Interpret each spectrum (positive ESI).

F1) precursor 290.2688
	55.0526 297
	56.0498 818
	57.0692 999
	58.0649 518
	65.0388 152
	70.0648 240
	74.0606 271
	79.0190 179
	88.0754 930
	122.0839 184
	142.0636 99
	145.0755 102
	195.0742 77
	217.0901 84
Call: Composition C16H36NO3+; not identified further. It comes off at 14.2 min.
Peaks: 56.0498 = C3H6N+; 57.0692 = C4H9+; 58.0649 = C3H8N+; 65.0388 = C5H5+; 70.0648 = C4H8N+; 74.0606 = C3H8NO+; 88.0754 = C4H10NO+

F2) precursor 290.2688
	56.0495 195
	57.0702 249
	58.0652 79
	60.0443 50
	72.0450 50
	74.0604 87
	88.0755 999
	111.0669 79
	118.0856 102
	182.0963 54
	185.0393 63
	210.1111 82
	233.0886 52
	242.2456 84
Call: Composition C16H36NO3+; not identified further. It comes off at 14.3 min.
Peaks: 56.0495 = C3H6N+; 57.0702 = C4H9+; 58.0652 = C3H8N+; 60.0443 = C2H6NO+; 72.0450 = C3H6NO+; 74.0604 = C3H8NO+; 88.0755 = C4H10NO+; 118.0856 = C5H12NO2+

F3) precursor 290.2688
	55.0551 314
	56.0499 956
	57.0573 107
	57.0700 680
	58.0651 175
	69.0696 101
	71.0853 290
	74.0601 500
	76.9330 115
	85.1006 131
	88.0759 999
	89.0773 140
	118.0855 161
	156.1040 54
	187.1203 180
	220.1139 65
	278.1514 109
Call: Composition C16H36NO3+; not identified further. It comes off at 14.3 min.
Peaks: 55.0551 = C4H7+; 56.0499 = C3H6N+; 57.0700 = C4H9+; 58.0651 = C3H8N+; 69.0696 = C5H9+; 71.0853 = C5H11+; 74.0601 = C3H8NO+; 85.1006 = C6H13+; 88.0759 = C4H10NO+; 118.0855 = C5H12NO2+

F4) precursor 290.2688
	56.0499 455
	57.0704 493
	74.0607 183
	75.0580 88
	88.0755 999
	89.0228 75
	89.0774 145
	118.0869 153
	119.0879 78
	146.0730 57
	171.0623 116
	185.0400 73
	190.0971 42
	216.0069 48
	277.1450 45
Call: Composition C16H36NO3+; not identified further. It comes off at 14.4 min.
Peaks: 56.0499 = C3H6N+; 57.0704 = C4H9+; 74.0607 = C3H8NO+; 88.0755 = C4H10NO+; 89.0228 = C3H5O3+; 118.0869 = C5H12NO2+

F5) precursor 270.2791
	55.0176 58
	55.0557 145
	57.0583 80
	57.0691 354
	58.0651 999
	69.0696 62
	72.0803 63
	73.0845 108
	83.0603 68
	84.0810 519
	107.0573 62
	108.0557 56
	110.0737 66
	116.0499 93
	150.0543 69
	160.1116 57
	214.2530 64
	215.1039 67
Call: Composition C17H36NO+; not identified further. It comes off at 14.5 min.
Peaks: 55.0176 = C3H3O+; 57.0691 = C4H9+; 58.0651 = C3H8N+; 69.0696 = C5H9+; 72.0803 = C4H10N+; 84.0810 = C5H10N+; 214.2530 = C14H32N+ loss of C3H4O

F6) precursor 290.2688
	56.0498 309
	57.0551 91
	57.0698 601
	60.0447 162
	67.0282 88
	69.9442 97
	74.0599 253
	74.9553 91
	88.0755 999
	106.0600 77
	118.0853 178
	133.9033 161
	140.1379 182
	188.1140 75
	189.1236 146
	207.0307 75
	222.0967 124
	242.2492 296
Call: Likely formula C16H35NO3 ([M+H]+, ion C16H36NO3+). It comes off at 14.5 min.
Peaks: 56.0498 = C3H6N+; 57.0698 = C4H9+; 60.0447 = C2H6NO+; 74.0599 = C3H8NO+; 88.0755 = C4H10NO+; 118.0853 = C5H12NO2+
Ranked candidates: hydroxyhexadecanoate, CCCCCCCCCCCCCCC(O)C(=O)O as [M+NH4]+ 0.07; 1-[bis(2-hydroxyethyl)amino]dodecan-2-ol, CCCCCCCCCCC(O)CN(CCO)CCO as [M+H]+ 0.04; something else 0.89

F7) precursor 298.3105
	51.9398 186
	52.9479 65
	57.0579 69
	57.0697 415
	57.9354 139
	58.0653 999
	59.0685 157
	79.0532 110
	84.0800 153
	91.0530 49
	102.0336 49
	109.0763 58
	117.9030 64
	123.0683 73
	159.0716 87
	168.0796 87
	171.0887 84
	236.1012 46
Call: Likely formula C19H39NO ([M+H]+, ion C19H40NO+). It comes off at 14.5 min.
Peaks: 57.0697 = C4H9+; 58.0653 = C3H8N+; 79.0532 = C6H7+; 84.0800 = C5H10N+
Ranked candidates for C19H39NO [M+H]+: Tridemorph, CCCCCCCCCCCCCN1CC(C)OC(C)C1 0.21; something else 0.79

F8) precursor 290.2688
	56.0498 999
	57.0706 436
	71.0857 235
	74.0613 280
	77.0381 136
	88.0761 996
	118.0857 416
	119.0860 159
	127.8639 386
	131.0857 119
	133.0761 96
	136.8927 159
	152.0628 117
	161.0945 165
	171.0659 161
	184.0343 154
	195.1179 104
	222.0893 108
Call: Composition C16H36NO3+; not identified further. It comes off at 14.5 min.
Peaks: 56.0498 = C3H6N+; 57.0706 = C4H9+; 71.0857 = C5H11+; 77.0381 = C6H5+; 88.0761 = C4H10NO+; 118.0857 = C5H12NO2+

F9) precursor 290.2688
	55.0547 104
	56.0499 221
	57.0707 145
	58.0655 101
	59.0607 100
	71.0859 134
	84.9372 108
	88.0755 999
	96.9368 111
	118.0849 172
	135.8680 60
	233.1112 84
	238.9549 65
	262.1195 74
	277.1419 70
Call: Likely formula C16H35NO3 ([M+H]+, ion C16H36NO3+). It comes off at 14.7 min.
Peaks: 55.0547 = C4H7+; 56.0499 = C3H6N+; 57.0707 = C4H9+; 58.0655 = C3H8N+; 71.0859 = C5H11+; 88.0755 = C4H10NO+
Ranked candidates: 2-[2-hydroxyethyl(3-nonoxypropyl)amino]ethanol, CCCCCCCCCOCCCN(CCO)CCO as [M+H]+ 0.14; 16-hydroxypalmitic acid, O=C(O)CCCCCCCCCCCCCCCO as [M+NH4]+ 0.05; 2-[decyl-[2-(2-hydroxyethoxy)ethyl]amino]ethanol, CCCCCCCCCCN(CCO)CCOCCO as [M+H]+ 0.04; something else 0.77

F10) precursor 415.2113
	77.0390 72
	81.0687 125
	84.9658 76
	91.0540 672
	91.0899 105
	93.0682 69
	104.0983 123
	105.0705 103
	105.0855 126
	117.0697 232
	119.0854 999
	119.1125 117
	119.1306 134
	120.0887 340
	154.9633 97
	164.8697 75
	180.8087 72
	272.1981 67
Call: Composition C24H31O6+; not identified further. It comes off at 14.8 min.
Peaks: 77.0390 = C6H5+; 91.0540 = C7H7+; 105.0705 = C8H9+; 117.0697 = C9H9+; 119.0854 = C9H11+

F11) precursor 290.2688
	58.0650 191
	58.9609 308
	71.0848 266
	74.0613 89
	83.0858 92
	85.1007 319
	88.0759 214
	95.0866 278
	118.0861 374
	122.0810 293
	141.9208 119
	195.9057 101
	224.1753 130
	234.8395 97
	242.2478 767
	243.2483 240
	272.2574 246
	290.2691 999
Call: Composition C16H36NO3+; not identified further. It comes off at 15.0 min.
Peaks: 58.0650 = C3H8N+; 71.0848 = C5H11+; 83.0858 = C6H11+; 85.1007 = C6H13+; 88.0759 = C4H10NO+; 118.0861 = C5H12NO2+; 122.0810 = C4H12NO3+; 242.2478 = C15H32NO+ loss of CH4O2; 272.2574 = C16H34NO2+ loss of H2O; 290.2691 = C16H36NO3+ precursor
Ranked candidates for C16H32O3 [M+NH4]+: hydroxyhexadecanoate, CCCCCCCCCCCCCCC(O)C(=O)O 0.10; something else 0.90

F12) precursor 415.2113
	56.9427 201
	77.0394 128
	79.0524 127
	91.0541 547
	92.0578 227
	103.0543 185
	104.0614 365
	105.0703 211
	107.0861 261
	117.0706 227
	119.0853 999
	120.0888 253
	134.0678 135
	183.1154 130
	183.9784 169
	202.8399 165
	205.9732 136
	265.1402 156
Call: Composition C24H31O6+; not identified further. It comes off at 15.2 min.
Peaks: 77.0394 = C6H5+; 91.0541 = C7H7+; 103.0543 = C8H7+; 104.0614 = C8H8+•; 105.0703 = C8H9+; 107.0861 = C8H11+; 117.0706 = C9H9+; 119.0853 = C9H11+

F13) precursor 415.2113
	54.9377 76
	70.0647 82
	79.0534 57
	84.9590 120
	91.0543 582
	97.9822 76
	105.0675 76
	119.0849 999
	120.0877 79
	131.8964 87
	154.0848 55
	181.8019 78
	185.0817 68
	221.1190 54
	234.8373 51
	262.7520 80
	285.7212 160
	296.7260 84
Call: Composition C24H31O6+; not identified further. It comes off at 15.3 min.
Peaks: 79.0534 = C6H7+; 91.0543 = C7H7+; 119.0849 = C9H11+
Ranked candidates: Schizandrin, COc1cc2c(c(OC)c1OC)-c1c(cc(OC)c(OC)c1OC)CC(C)(O)C(C)C2 as [M+H-H2O]+ 0.06; CCc1ccc(C2OC3COC(c4ccc(CC)cc4)OC3C(C(O)CO)O2)cc1 as [M+H]+ 0.03; Dimethyldibenzylidene sorbitol, Cc1ccc(C2OC3COC(c4ccc(C)c(C)c4)OC3C(C(O)CO)O2)cc1C as [M+H]+ 0.03; something else 0.88

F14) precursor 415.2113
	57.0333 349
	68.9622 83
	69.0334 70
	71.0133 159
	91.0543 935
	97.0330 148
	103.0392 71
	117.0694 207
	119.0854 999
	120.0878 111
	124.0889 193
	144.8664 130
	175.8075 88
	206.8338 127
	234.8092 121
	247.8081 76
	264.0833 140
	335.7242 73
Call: Composition C24H31O6+; not identified further. It comes off at 15.4 min.
Peaks: 57.0333 = C3H5O+; 69.0334 = C4H5O+; 71.0133 = C3H3O2+; 91.0543 = C7H7+; 103.0392 = C4H7O3+; 117.0694 = C9H9+; 119.0854 = C9H11+
Ranked candidates: Schizandrin, COc1cc2c(c(OC)c1OC)-c1c(cc(OC)c(OC)c1OC)CC(C)(O)C(C)C2 as [M+H-H2O]+ 0.07; Dimethyldibenzylidene sorbitol, Cc1ccc(C2OC3COC(c4ccc(C)c(C)c4)OC3C(C(O)CO)O2)cc1C as [M+H]+ 0.05; CCc1ccc(C2OC3COC(c4ccc(CC)cc4)OC3C(C(O)CO)O2)cc1 as [M+H]+ 0.03; something else 0.85

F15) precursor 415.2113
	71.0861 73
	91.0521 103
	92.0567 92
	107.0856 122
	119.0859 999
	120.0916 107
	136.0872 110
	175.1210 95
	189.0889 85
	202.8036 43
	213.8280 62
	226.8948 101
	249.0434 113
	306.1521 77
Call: Composition C24H31O6+; not identified further. It comes off at 15.4 min.
Peaks: 71.0861 = C5H11+; 107.0856 = C8H11+; 119.0859 = C9H11+; 136.0872 = C9H12O+•

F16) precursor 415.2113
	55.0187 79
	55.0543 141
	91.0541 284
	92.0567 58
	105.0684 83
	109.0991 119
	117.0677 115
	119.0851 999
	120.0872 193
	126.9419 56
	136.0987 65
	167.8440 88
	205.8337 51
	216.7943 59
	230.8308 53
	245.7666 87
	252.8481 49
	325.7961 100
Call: Composition C24H31O6+; not identified further. It comes off at 15.5 min.
Peaks: 55.0187 = C3H3O+; 55.0543 = C4H7+; 91.0541 = C7H7+; 119.0851 = C9H11+

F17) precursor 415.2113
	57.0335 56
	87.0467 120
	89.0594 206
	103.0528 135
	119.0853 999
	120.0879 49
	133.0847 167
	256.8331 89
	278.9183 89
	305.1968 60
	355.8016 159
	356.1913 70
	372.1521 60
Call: Composition C24H31O6+; not identified further. It comes off at 15.5 min.
Peaks: 57.0335 = C3H5O+; 119.0853 = C9H11+

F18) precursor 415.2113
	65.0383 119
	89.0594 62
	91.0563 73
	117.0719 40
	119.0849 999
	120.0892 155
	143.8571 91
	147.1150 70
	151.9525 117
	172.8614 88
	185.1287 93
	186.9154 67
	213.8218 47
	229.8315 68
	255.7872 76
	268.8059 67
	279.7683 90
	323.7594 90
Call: Composition C24H31O6+; not identified further. It comes off at 15.5 min.
Peaks: 65.0383 = C5H5+; 119.0849 = C9H11+

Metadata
Organism or sample type: Tunicata
Acquired on: 6545 Q-TOF LC/MS
Preparation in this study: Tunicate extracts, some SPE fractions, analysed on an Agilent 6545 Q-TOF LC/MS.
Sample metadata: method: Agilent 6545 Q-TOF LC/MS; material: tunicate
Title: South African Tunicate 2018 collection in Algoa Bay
